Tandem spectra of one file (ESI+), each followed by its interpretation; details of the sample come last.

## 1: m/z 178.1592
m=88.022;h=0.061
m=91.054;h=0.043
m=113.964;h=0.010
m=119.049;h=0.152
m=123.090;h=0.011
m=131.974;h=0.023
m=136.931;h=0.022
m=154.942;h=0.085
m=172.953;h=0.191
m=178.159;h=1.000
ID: Unassigned. Retention 64 s.

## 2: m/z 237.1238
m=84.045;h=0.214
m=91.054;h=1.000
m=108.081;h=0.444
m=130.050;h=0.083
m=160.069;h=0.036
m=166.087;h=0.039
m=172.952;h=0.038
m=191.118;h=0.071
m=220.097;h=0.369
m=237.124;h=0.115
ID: Ion C12H17N2O3+, likely [M+H]+ of C12H16N2O3; structure open. Class: Carboxylic acids and derivatives. Retention 67 s.
Ranked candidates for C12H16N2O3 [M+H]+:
- 2-amino-5-(benzylamino)-5-oxopentanoic acid, NC(CCC(=O)NCc1ccccc1)C(=O)O (in silico) (0.22)
- other (0.78)
Peak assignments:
- m/z 84.045 C4H6NO+
- m/z 91.054 C7H7+
- m/z 108.081 C7H10N+
- m/z 130.050 C5H8NO3+
- m/z 191.118 C11H15N2O+ (CH2O2 lost)
- m/z 220.097 C12H14NO3+ (NH3 lost)
- m/z 237.124 C12H17N2O3+ (precursor)

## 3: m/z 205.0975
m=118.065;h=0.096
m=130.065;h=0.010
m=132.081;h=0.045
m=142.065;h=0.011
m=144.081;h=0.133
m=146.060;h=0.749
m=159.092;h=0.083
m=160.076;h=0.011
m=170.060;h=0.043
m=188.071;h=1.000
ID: Neutral formula C11H12N2O2 ([M+H]+); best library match Tryptophan, SMILES OC(=O)C(N)Cc1c[nH]c2ccccc12. Could also be O=C(O)CNCc1c[nH]c2ccccc12. Belongs to Organoheterocyclic compounds > Indoles and derivatives. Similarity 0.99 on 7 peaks. Retention 70 s.
Peak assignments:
- m/z 118.065 C8H8N+ (C3H5NO2 lost)
- m/z 130.065 C9H8N+ (C2H5NO2 lost)
- m/z 132.081 C9H10N+ (C2H3NO2 lost)
- m/z 142.065 C10H8N+ (CH5NO2 lost)
- m/z 144.081 C10H10N+ (CH3NO2 lost)
- m/z 146.060 C9H8NO+ (C2H5NO lost)
- m/z 159.092 C10H11N2+ (CH2O2 lost)
- m/z 160.076 C10H10NO+ (CH3NO lost)
- m/z 170.060 C11H8NO+ (H2O + NH3 lost)
- m/z 188.071 C11H10NO2+ (NH3 lost)

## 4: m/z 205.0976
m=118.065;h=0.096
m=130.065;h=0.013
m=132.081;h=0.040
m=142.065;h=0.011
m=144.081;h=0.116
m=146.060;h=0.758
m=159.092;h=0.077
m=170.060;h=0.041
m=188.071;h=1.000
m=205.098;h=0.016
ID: Putatively Tryptophan (C11H12N2O2, [M+H]+): NC(Cc1c[nH]c2ccccc12)C(=O)O Ambiguous: O=C(O)CNCc1c[nH]c2ccccc12 fits too. Belongs to Organoheterocyclic compounds / Indoles and derivatives. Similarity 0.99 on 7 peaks. Retention 75 s.
Peak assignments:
- m/z 118.065 C8H8N+ (C3H5NO2 lost)
- m/z 130.065 C9H8N+ (C2H5NO2 lost)
- m/z 132.081 C9H10N+ (C2H3NO2 lost)
- m/z 142.065 C10H8N+ (CH5NO2 lost)
- m/z 144.081 C10H10N+ (CH3NO2 lost)
- m/z 146.060 C9H8NO+ (C2H5NO lost)
- m/z 159.092 C10H11N2+ (CH2O2 lost)
- m/z 170.060 C11H8NO+ (H2O + NH3 lost)
- m/z 188.071 C11H10NO2+ (NH3 lost)
- m/z 205.098 C11H13N2O2+ (precursor)

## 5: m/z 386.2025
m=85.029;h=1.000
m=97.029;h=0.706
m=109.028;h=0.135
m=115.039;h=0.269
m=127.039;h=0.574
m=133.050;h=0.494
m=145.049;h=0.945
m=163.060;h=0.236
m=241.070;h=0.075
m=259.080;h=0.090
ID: Ion C15H32NO10+, likely [M+NH4]+ of C15H28O10; structure open. Retention 82 s.
Ranked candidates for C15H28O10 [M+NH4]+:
- CCCCOC1OC(COC2OCC(O)C(O)C2O)C(O)C(O)C1O (in silico) (0.07)
- CCC(C)OC1OC(COC2OCC(O)C(O)C2O)C(O)C(O)C1O (in silico) (0.05)
- CC(C)COC1OC(COC2OCC(O)C(O)C2O)C(O)C(O)C1O (in silico) (0.04)
- other (0.84)
Peak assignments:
- m/z 85.029 C4H5O2+
- m/z 97.029 C5H5O2+
- m/z 109.028 C6H5O2+
- m/z 115.039 C5H7O3+
- m/z 127.039 C6H7O3+
- m/z 133.050 C5H9O4+
- m/z 145.049 C6H9O4+
- m/z 163.060 C6H11O5+

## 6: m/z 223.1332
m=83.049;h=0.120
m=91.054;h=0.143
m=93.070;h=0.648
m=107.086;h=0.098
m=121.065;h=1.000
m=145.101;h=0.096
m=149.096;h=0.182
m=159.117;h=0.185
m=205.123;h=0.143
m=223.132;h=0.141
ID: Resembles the [M+H-H2O]+ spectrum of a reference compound (CC(=O)CCCCC(=O)CCCCC(=O)O, m/z 211.1329); the precursor differs by +C. 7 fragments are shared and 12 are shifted. Ion formula C13H19O3+. Treat the relationship as a lead only. Retention 82 s.
Peak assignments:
- m/z 83.049 C5H7O+
- m/z 91.054 C7H7+
- m/z 93.070 C7H9+
- m/z 107.086 C8H11+
- m/z 121.065 C8H9O+
- m/z 145.101 C11H13+ (C2H6O3 lost)
- m/z 159.117 C12H15+ (CH2O2 + H2O lost)
- m/z 205.123 C13H17O2+ (H2O lost)
- m/z 223.132 C13H19O3+ (precursor)

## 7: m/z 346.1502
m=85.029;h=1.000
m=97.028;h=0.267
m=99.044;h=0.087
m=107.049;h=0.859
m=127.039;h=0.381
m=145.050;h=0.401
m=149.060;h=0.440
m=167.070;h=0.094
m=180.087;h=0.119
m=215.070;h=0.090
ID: Composition C15H24NO8+; not identified further. Class: Organooxygen compounds. Retention 87 s.
Peak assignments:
- m/z 85.029 C4H5O2+
- m/z 97.028 C5H5O2+
- m/z 99.044 C5H7O2+
- m/z 107.049 C7H7O+
- m/z 127.039 C6H7O3+
- m/z 145.050 C6H9O4+
- m/z 149.060 C9H9O2+
- m/z 167.070 C9H11O3+
- m/z 180.087 C6H14NO5+
- m/z 215.070 C13H11O3+

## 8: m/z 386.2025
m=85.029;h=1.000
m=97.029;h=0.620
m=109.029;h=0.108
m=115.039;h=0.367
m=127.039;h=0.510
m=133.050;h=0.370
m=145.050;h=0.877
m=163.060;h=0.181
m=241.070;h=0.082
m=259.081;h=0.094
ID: Ion C15H32NO10+, likely [M+NH4]+ of C15H28O10; structure open. Retention 87 s.
Ranked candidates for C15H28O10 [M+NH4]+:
- CCCCOC1OC(COC2OCC(O)C(O)C2O)C(O)C(O)C1O (in silico) (0.07)
- CCC(C)OC1OC(COC2OCC(O)C(O)C2O)C(O)C(O)C1O (in silico) (0.05)
- CC(C)COC1OC(COC2OCC(O)C(O)C2O)C(O)C(O)C1O (in silico) (0.04)
- other (0.84)
Peak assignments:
- m/z 85.029 C4H5O2+
- m/z 97.029 C5H5O2+
- m/z 109.029 C6H5O2+
- m/z 115.039 C5H7O3+
- m/z 127.039 C6H7O3+
- m/z 133.050 C5H9O4+
- m/z 145.050 C6H9O4+
- m/z 163.060 C6H11O5+

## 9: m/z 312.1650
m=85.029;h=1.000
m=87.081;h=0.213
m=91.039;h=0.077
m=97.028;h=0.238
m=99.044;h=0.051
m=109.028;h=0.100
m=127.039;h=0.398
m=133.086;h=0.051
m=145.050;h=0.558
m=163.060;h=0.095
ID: Ion C12H26NO8+, likely [M+NH4]+ of C12H22O8; structure open. Retention 88 s.
Peak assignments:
- m/z 85.029 C4H5O2+
- m/z 87.081 C5H11O+
- m/z 91.039 C3H7O3+
- m/z 97.028 C5H5O2+
- m/z 99.044 C5H7O2+
- m/z 109.028 C6H5O2+
- m/z 127.039 C6H7O3+
- m/z 133.086 C6H13O3+
- m/z 145.050 C6H9O4+
- m/z 163.060 C6H11O5+

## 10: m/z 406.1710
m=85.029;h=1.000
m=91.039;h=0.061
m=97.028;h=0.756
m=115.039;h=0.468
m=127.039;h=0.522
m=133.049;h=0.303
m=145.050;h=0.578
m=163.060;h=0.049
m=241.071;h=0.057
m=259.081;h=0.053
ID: Ion C17H28NO10+, likely [M+NH4]+ of C17H24O10; structure open. Retention 88 s.
Ranked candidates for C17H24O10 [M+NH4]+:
- OC1COC(OCC2OC(Oc3ccccc3)C(O)C(O)C2O)C(O)C1O (0.43)
- OCC1OC(OCC2OC(Oc3ccccc3)C(O)C(O)C2O)C(O)C1O (0.22)
- OCC1(O)COC(OCC2OC(Oc3ccccc3)C(O)C(O)C2O)C1O (0.04)
- other (0.31)
Peak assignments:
- m/z 85.029 C4H5O2+
- m/z 91.039 C3H7O3+
- m/z 97.028 C5H5O2+
- m/z 115.039 C5H7O3+
- m/z 127.039 C6H7O3+
- m/z 133.049 C5H9O4+
- m/z 145.050 C6H9O4+
- m/z 163.060 C6H11O5+
- m/z 241.071 C11H13O6+
- m/z 259.081 C11H15O7+

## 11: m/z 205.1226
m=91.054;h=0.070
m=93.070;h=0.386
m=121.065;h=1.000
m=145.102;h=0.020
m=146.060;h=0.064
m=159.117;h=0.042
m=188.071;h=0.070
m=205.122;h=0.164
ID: Composition C13H17O2+; not identified further. Retention 90 s.
Peak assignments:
- m/z 91.054 C7H7+
- m/z 93.070 C7H9+
- m/z 121.065 C8H9O+ (C5H8O lost)
- m/z 159.117 C12H15+ (CH2O2 lost)
- m/z 205.122 C13H17O2+ (precursor)

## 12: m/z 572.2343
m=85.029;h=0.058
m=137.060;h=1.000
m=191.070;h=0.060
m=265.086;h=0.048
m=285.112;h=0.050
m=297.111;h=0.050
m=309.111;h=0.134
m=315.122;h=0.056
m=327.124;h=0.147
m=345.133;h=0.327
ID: Ion C26H38NO13+, likely [M+NH4]+ of C26H34O13; structure open. Retention 91 s.
Ranked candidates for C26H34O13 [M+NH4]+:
- COc1cc(C2OCC(O)(Cc3ccc(OC4OC(CO)C(O)C(O)C4O)c(OC)c3)C2(O)CO)ccc1O (0.06)
- COc1cc(CC2(O)COC(c3ccc(OC4OC(CO)C(O)C(O)C4O)c(OC)c3)C2(O)CO)ccc1O (0.04)
- other (0.90)
Peak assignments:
- m/z 85.029 C4H5O2+
- m/z 137.060 C8H9O2+
- m/z 191.070 C11H11O3+
- m/z 265.086 C17H13O3+
- m/z 285.112 C17H17O4+
- m/z 297.111 C18H17O4+
- m/z 309.111 C19H17O4+
- m/z 315.122 C18H19O5+
- m/z 345.133 C19H21O6+

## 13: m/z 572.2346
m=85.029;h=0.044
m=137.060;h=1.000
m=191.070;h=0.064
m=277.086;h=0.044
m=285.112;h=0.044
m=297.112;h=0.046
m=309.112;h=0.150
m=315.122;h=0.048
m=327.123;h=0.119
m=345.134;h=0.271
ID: Ion C26H38NO13+, likely [M+NH4]+ of C26H34O13; structure open. Retention 96 s.
Ranked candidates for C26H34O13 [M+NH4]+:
- COc1cc(C2OCC(O)(Cc3ccc(OC4OC(CO)C(O)C(O)C4O)c(OC)c3)C2(O)CO)ccc1O (0.06)
- COc1cc(CC2(O)COC(c3ccc(OC4OC(CO)C(O)C(O)C4O)c(OC)c3)C2(O)CO)ccc1O (0.04)
- other (0.90)
Peak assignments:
- m/z 85.029 C4H5O2+
- m/z 137.060 C8H9O2+
- m/z 191.070 C11H11O3+
- m/z 277.086 C18H13O3+
- m/z 285.112 C17H17O4+
- m/z 297.112 C18H17O4+
- m/z 309.112 C19H17O4+
- m/z 315.122 C18H19O5+
- m/z 345.134 C19H21O6+

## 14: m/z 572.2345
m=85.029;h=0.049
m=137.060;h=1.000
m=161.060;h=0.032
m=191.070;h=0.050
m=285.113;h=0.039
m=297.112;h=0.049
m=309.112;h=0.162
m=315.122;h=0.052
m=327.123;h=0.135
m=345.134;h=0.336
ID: Ion C26H38NO13+, likely [M+NH4]+ of C26H34O13; structure open. Retention 101 s.
Ranked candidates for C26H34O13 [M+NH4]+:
- COc1cc(C2OCC(O)(Cc3ccc(OC4OC(CO)C(O)C(O)C4O)c(OC)c3)C2(O)CO)ccc1O (0.06)
- COc1cc(CC2(O)COC(c3ccc(OC4OC(CO)C(O)C(O)C4O)c(OC)c3)C2(O)CO)ccc1O (0.04)
- other (0.90)
Peak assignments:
- m/z 85.029 C4H5O2+
- m/z 137.060 C8H9O2+
- m/z 191.070 C11H11O3+
- m/z 297.112 C18H17O4+
- m/z 309.112 C19H17O4+
- m/z 315.122 C18H19O5+
- m/z 345.134 C19H21O6+

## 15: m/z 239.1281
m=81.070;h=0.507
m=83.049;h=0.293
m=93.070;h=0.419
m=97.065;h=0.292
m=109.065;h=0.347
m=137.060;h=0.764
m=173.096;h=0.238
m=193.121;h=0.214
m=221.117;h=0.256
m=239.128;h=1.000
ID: Ion C13H19O4+, likely [M+H]+ of C13H18O4; structure open. Retention 103 s.
Peak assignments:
- m/z 81.070 C6H9+
- m/z 83.049 C5H7O+
- m/z 93.070 C7H9+
- m/z 97.065 C6H9O+
- m/z 109.065 C7H9O+
- m/z 137.060 C8H9O2+
- m/z 173.096 C12H13O+ (CH6O3 lost)
- m/z 221.117 C13H17O3+ (H2O lost)
- m/z 239.128 C13H19O4+ (precursor)

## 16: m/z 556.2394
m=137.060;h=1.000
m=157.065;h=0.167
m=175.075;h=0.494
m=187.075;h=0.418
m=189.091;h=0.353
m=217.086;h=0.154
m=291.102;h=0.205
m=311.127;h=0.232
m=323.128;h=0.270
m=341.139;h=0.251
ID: C26H34O12, [M+NH4]+, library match (level 2). SMILES COc1cc(C(O)C2COC(c3ccc(OC4OC(CO)C(O)C(O)C4O)c(OC)c3)C2CO)ccc1O Isomers are not excluded. Retention 104 s.
Peak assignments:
- m/z 137.060 C8H9O2+
- m/z 157.065 C11H9O+
- m/z 175.075 C11H11O2+
- m/z 187.075 C12H11O2+
- m/z 189.091 C12H13O2+
- m/z 217.086 C13H13O3+
- m/z 291.102 C19H15O3+

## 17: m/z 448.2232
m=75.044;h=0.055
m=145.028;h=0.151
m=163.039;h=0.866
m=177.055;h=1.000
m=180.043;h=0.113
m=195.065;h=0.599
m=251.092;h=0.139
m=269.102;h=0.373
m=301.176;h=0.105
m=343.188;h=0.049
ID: No annotation. Retention 112 s.

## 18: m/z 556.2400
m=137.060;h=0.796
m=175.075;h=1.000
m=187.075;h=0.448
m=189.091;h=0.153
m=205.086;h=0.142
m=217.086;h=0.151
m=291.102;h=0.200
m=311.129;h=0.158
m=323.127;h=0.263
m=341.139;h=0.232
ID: Level 2: C26H34O12 | [M+NH4]+ | COc1cc(C(O)C2COC(c3ccc(OC4OC(CO)C(O)C(O)C4O)c(OC)c3)C2CO)ccc1O Alternative with the same formula: olivil 4-O-glucopyranoside (COc1cc(CC2(O)COC(c3ccc(OC4OC(CO)C(O)C(O)C4O)c(OC)c3)C2CO)ccc1O). Retention 113 s.
Peak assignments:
- m/z 137.060 C8H9O2+
- m/z 175.075 C11H11O2+
- m/z 187.075 C12H11O2+
- m/z 189.091 C12H13O2+
- m/z 205.086 C12H13O3+
- m/z 217.086 C13H13O3+
- m/z 291.102 C19H15O3+

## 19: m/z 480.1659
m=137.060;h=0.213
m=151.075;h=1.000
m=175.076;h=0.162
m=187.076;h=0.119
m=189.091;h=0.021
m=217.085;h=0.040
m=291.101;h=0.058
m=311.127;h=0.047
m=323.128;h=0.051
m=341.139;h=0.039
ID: Formula only (level 4): ion C26H26NO8+; adduct uncertain. Retention 115 s.
Peak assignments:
- m/z 137.060 C8H9O2+
- m/z 151.075 C9H11O2+
- m/z 175.076 C11H11O2+
- m/z 187.076 C12H11O2+
- m/z 217.085 C13H13O3+
- m/z 291.101 C19H15O3+
- m/z 311.127 C19H19O4+
- m/z 323.128 C20H19O4+

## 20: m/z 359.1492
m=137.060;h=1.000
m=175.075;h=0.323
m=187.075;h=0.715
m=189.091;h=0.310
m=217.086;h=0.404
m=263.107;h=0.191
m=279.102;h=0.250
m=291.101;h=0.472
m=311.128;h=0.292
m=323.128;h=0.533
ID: pinoresinol, C20H22O6, [M+H]+, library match (level 2). SMILES O(C)c1cc(C2OCC3C(c4ccc(O)c(OC)c4)OCC23)ccc1O. Retention 116 s.
Peak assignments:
- m/z 137.060 C8H9O2+
- m/z 175.075 C11H11O2+
- m/z 187.075 C12H11O2+
- m/z 189.091 C12H13O2+
- m/z 217.086 C13H13O3+
- m/z 263.107 C18H15O2+ (C2H8O4 lost)
- m/z 279.102 C18H15O3+ (C2H8O3 lost)
- m/z 291.101 C19H15O3+ (CH8O3 lost)
- m/z 311.128 C19H19O4+ (CH4O2 lost)
- m/z 323.128 C20H19O4+ (2 H2O lost)

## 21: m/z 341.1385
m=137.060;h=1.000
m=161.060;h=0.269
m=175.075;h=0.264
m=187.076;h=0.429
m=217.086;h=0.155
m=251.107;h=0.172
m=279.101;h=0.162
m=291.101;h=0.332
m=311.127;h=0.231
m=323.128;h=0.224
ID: Composition C20H21O5+; not identified further. Retention 119 s.
Peak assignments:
- m/z 137.060 C8H9O2+
- m/z 161.060 C10H9O2+
- m/z 175.075 C11H11O2+
- m/z 187.076 C12H11O2+
- m/z 217.086 C13H13O3+
- m/z 251.107 C17H15O2+ (C3H6O3 lost)
- m/z 279.101 C18H15O3+ (C2H6O2 lost)
- m/z 291.101 C19H15O3+ (CH6O2 lost)
- m/z 311.127 C19H19O4+ (CH2O lost)
- m/z 323.128 C20H19O4+ (H2O lost)

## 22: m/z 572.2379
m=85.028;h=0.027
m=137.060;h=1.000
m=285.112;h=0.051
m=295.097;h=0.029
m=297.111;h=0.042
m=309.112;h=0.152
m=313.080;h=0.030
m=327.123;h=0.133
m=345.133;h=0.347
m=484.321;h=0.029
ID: Ion C26H38NO13+, likely [M+NH4]+ of C26H34O13; structure open. Retention 122 s.
Ranked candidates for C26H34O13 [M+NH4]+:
- COc1cc(C2OCC(O)(Cc3ccc(OC4OC(CO)C(O)C(O)C4O)c(OC)c3)C2(O)CO)ccc1O (0.06)
- COc1cc(CC2(O)COC(c3ccc(OC4OC(CO)C(O)C(O)C4O)c(OC)c3)C2(O)CO)ccc1O (0.04)
- other (0.90)
Peak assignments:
- m/z 137.060 C8H9O2+
- m/z 285.112 C17H17O4+
- m/z 297.111 C18H17O4+
- m/z 309.112 C19H17O4+
- m/z 345.133 C19H21O6+

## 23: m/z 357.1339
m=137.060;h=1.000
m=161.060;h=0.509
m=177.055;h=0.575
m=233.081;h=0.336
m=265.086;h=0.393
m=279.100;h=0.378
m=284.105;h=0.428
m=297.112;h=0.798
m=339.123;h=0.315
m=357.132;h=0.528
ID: Composition C20H21O6+; not identified further. Retention 127 s.
Peak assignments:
- m/z 137.060 C8H9O2+
- m/z 161.060 C10H9O2+
- m/z 177.055 C10H9O3+
- m/z 233.081 C13H13O4+
- m/z 265.086 C17H13O3+ (C3H8O3 lost)
- m/z 284.105 C17H16O4+•
- m/z 297.112 C18H17O4+ (C2H4O2 lost)
- m/z 339.123 C20H19O5+ (H2O lost)
- m/z 357.132 C20H21O6+ (precursor)

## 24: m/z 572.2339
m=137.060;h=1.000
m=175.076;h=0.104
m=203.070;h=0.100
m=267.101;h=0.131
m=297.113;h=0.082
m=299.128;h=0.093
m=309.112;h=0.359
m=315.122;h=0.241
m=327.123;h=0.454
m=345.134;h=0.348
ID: Ion C26H38NO13+, likely [M+NH4]+ of C26H34O13; structure open. Retention 127 s.
Ranked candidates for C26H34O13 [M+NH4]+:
- COc1cc(C2OCC(O)(Cc3ccc(OC4OC(CO)C(O)C(O)C4O)c(OC)c3)C2(O)CO)ccc1O (0.06)
- COc1cc(CC2(O)COC(c3ccc(OC4OC(CO)C(O)C(O)C4O)c(OC)c3)C2(O)CO)ccc1O (0.04)
- other (0.90)
Peak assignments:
- m/z 137.060 C8H9O2+
- m/z 175.076 C11H11O2+
- m/z 203.070 C12H11O3+
- m/z 267.101 C17H15O3+
- m/z 297.113 C18H17O4+
- m/z 299.128 C18H19O4+
- m/z 309.112 C19H17O4+
- m/z 315.122 C18H19O5+
- m/z 345.134 C19H21O6+

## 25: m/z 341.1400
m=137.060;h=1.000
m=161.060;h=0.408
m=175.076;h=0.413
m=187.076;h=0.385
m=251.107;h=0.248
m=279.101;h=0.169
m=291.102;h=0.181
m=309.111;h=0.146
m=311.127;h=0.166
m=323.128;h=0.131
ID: Composition C20H21O5+; not identified further. Retention 131 s.
Peak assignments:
- m/z 137.060 C8H9O2+
- m/z 161.060 C10H9O2+
- m/z 175.076 C11H11O2+
- m/z 187.076 C12H11O2+
- m/z 251.107 C17H15O2+ (C3H6O3 lost)
- m/z 279.101 C18H15O3+ (C2H6O2 lost)
- m/z 291.102 C19H15O3+ (CH6O2 lost)
- m/z 311.127 C19H19O4+ (CH2O lost)
- m/z 323.128 C20H19O4+ (H2O lost)

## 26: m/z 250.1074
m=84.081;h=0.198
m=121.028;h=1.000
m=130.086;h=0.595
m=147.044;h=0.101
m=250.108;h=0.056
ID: Ion C13H16NO4+, likely [M+H]+ of C13H15NO4; structure open. Retention 134 s.
Ranked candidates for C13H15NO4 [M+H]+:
- 1-(4-hydroxybenzoyl)piperidine-2-carboxylic acid, O=C(O)C1CCCCN1C(=O)c1ccc(O)cc1 (0.12)
- 1-(4-hydroxybenzoyl)-2-methylpyrrolidine-2-carboxylic acid, CC1(C(=O)O)CCCN1C(=O)c1ccc(O)cc1 (0.05)
- other (0.83)
Peak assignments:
- m/z 84.081 C5H10N+
- m/z 121.028 C7H5O2+
- m/z 130.086 C6H12NO2+
- m/z 147.044 C9H7O2+
- m/z 250.108 C13H16NO4+ (precursor)

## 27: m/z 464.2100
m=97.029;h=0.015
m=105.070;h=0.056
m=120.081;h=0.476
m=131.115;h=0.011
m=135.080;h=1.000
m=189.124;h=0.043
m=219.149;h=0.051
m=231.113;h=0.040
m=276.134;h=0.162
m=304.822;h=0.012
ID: Composition C18H35NNaO11+; not identified further. Another ion of the same compound would help confirm this. Retention 135 s.
Peak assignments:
- m/z 105.070 C8H9+
- m/z 120.081 C8H10N+
- m/z 135.080 C9H11O+

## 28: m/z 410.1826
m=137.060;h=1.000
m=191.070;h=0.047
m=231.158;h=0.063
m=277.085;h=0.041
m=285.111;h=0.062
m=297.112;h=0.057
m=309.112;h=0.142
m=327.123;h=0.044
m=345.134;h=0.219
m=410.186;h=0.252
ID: Ion C20H28NO8+, likely [M+NH4]+ of C20H24O8; structure open. Retention 136 s.
Ranked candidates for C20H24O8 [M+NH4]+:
- Massoniresinol, COc1cc(CC2(O)COC(c3ccc(O)c(OC)c3)C2(O)CO)ccc1O (0.09)
- COc1cc(C2Oc3c(OC)cc(C(O)C(O)CO)cc3C2CO)ccc1O (0.06)
- other (0.85)
Peak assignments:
- m/z 137.060 C8H9O2+
- m/z 191.070 C11H11O3+
- m/z 277.085 C18H13O3+
- m/z 285.111 C17H17O4+
- m/z 297.112 C18H17O4+
- m/z 309.112 C19H17O4+
- m/z 327.123 C19H19O5+ (CH9NO3 lost)
- m/z 345.134 C19H21O6+ (CH7NO2 lost)

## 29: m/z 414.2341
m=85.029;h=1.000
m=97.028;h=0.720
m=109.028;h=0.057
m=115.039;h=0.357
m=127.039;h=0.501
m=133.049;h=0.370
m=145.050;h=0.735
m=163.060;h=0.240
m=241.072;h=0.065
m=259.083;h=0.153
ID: Ion C17H36NO10+, likely [M+NH4]+ of C17H32O10; structure open. Class: Fatty Acyls. Retention 136 s.
Ranked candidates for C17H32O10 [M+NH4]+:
- hexyl 6-O-pentopyranosylhexopyranoside, CCCCCCOC1OC(COC2OCC(O)C(O)C2O)C(O)C(O)C1O (0.42)
- 1-Hexanol arabinosylglucoside, CCCCCCOC1OC(COC2OC(CO)C(O)C2O)C(O)C(O)C1O (0.09)
- other (0.49)
Peak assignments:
- m/z 85.029 C4H5O2+
- m/z 97.028 C5H5O2+
- m/z 109.028 C6H5O2+
- m/z 115.039 C5H7O3+
- m/z 127.039 C6H7O3+
- m/z 133.049 C5H9O4+
- m/z 145.050 C6H9O4+
- m/z 163.060 C6H11O5+

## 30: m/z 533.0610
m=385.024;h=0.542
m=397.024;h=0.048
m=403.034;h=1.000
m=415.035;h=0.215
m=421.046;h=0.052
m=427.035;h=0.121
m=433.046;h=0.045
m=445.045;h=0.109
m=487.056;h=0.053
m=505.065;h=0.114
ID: No annotation. Retention 138 s.

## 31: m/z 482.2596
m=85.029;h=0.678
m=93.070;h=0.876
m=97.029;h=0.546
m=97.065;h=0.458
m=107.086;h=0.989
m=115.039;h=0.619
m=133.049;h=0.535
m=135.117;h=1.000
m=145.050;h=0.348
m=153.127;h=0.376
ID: Ion C21H40NO11+, likely [M+NH4]+ of C21H36O11; structure open. Class: Prenol lipids. Retention 140 s.
Peak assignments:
- m/z 85.029 C4H5O2+
- m/z 93.070 C7H9+
- m/z 97.029 C5H5O2+
- m/z 97.065 C6H9O+
- m/z 107.086 C8H11+
- m/z 115.039 C5H7O3+
- m/z 133.049 C5H9O4+
- m/z 135.117 C10H15+
- m/z 145.050 C6H9O4+
- m/z 153.127 C10H17O+

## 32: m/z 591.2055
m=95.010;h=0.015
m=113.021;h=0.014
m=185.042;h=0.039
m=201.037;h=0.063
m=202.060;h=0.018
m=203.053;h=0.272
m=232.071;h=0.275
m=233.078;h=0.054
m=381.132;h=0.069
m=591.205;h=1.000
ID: Ion C27H36NaO13+, likely [M+Na]+ of C27H36O13; structure open. Retention 143 s.
Ranked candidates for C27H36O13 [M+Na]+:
- Guaiacylglycerol beta-sinapyl ether 7-O-glucoside, COc1cc(C(OC2OC(CO)C(O)C(O)C2O)C(CO)Oc2c(OC)cc(C=CCO)cc2OC)ccc1O (0.46)
- COc1cc(C=CCO)ccc1OC(CO)C(OC1OC(CO)C(O)C(O)C1O)c1cc(OC)c(O)c(OC)c1 (0.13)
- Citrusin B, COc1cc(C(O)C(CO)Oc2c(OC)cc(C=CCO)cc2OC)ccc1OC1OC(CO)C(O)C(O)C1O (0.06)
- other (0.35)
Peak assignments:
- m/z 95.010 C3H4NaO2+
- m/z 113.021 C3H6NaO3+
- m/z 185.042 C6H10NaO5+
- m/z 201.037 C6H10NaO6+
- m/z 203.053 C6H12NaO6+
- m/z 232.071 C11H13NaO4+•
- m/z 233.078 C11H14NaO4+
- m/z 381.132 C20H22NaO6+
- m/z 591.205 C27H36NaO13+ (precursor)

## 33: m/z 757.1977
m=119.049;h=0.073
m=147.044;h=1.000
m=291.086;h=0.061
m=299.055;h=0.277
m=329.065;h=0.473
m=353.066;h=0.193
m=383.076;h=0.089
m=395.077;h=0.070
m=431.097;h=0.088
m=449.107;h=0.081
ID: Isoorientin 2''-[p-coumaroyl-(->6)-glucoside], O=C(C=Cc1ccc(O)cc1)OCC1OC(OC2C(c3c(O)cc4oc(-c5ccc(O)c(O)c5)cc(=O)c4c3O)OC(CO)C(O)C2O)C(O)C(O)C1O or a close isomer (C36H36O18, [M+H]+). Class: Flavonoids. Retention 146 s.
Ranked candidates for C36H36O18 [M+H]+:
- Isoorientin 2''-[p-coumaroyl-(->6)-glucoside], O=C(C=Cc1ccc(O)cc1)OCC1OC(OC2C(c3c(O)cc4oc(-c5ccc(O)c(O)c5)cc(=O)c4c3O)OC(CO)C(O)C2O)C(O)C(O)C1O (0.10)
- O=C(C=Cc1ccc(O)cc1)OCC1OC(Oc2cc3oc(-c4ccc(O)c(O)c4)cc(=O)c3c(O)c2C2OC(CO)C(O)C(O)C2O)C(O)C(O)C1O (in silico) (0.07)
- other (0.83)
Peak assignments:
- m/z 119.049 C8H7O+
- m/z 147.044 C9H7O2+
- m/z 291.086 C15H15O6+
- m/z 299.055 C16H11O6+
- m/z 329.065 C17H13O7+
- m/z 353.066 C19H13O7+
- m/z 383.076 C20H15O8+
- m/z 395.077 C21H15O8+
- m/z 431.097 C21H19O10+
- m/z 449.107 C21H21O11+

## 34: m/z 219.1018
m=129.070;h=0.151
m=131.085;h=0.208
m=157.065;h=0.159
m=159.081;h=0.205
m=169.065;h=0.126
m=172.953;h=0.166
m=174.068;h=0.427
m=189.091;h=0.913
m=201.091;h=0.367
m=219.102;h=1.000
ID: Composition C13H15O3+; not identified further. Retention 147 s.
Peak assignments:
- m/z 129.070 C10H9+ (C3H6O3 lost)
- m/z 131.085 C10H11+ (C3H4O3 lost)
- m/z 157.065 C11H9O+ (C2H6O2 lost)
- m/z 159.081 C11H11O+ (C2H4O2 lost)
- m/z 169.065 C12H9O+ (CH6O2 lost)
- m/z 174.068 C11H10O2+•
- m/z 189.091 C12H13O2+ (CH2O lost)
- m/z 201.091 C13H13O2+ (H2O lost)
- m/z 219.102 C13H15O3+ (precursor)

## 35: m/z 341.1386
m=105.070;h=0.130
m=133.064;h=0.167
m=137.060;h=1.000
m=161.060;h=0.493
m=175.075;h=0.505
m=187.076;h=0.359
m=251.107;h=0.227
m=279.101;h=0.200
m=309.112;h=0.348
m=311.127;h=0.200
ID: Composition C20H21O5+; not identified further. Retention 148 s.
Peak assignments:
- m/z 105.070 C8H9+
- m/z 133.064 C9H9O+
- m/z 137.060 C8H9O2+
- m/z 161.060 C10H9O2+
- m/z 175.075 C11H11O2+
- m/z 187.076 C12H11O2+
- m/z 251.107 C17H15O2+ (C3H6O3 lost)
- m/z 279.101 C18H15O3+ (C2H6O2 lost)
- m/z 309.112 C19H17O4+ (CH4O lost)
- m/z 311.127 C19H19O4+ (CH2O lost)

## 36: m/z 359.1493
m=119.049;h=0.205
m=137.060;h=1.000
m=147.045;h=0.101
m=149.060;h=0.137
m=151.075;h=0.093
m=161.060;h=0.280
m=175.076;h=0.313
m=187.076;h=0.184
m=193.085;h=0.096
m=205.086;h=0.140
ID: Composition C20H23O6+; not identified further. Retention 149 s.
Peak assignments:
- m/z 119.049 C8H7O+
- m/z 137.060 C8H9O2+
- m/z 147.045 C9H7O2+
- m/z 149.060 C9H9O2+
- m/z 151.075 C9H11O2+
- m/z 161.060 C10H9O2+
- m/z 175.076 C11H11O2+
- m/z 187.076 C12H11O2+
- m/z 193.085 C11H13O3+
- m/z 205.086 C12H13O3+

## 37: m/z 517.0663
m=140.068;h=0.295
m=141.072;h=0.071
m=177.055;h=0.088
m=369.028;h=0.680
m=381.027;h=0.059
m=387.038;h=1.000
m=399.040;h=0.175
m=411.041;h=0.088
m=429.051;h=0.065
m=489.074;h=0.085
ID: Unassigned. Retention 150 s.

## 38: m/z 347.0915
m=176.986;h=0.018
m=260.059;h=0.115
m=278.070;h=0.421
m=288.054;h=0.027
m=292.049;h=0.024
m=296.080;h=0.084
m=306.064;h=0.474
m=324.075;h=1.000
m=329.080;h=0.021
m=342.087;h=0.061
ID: Not annotated. Retention 153 s.

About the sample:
Organism or sample type: Cucumis melo
Instrument: q-exactive
Sample: material: stem; time: 45 days plant; treatment: untreated seeds (control)
Data set: Bacterized plants 2 - control and 3610
Repository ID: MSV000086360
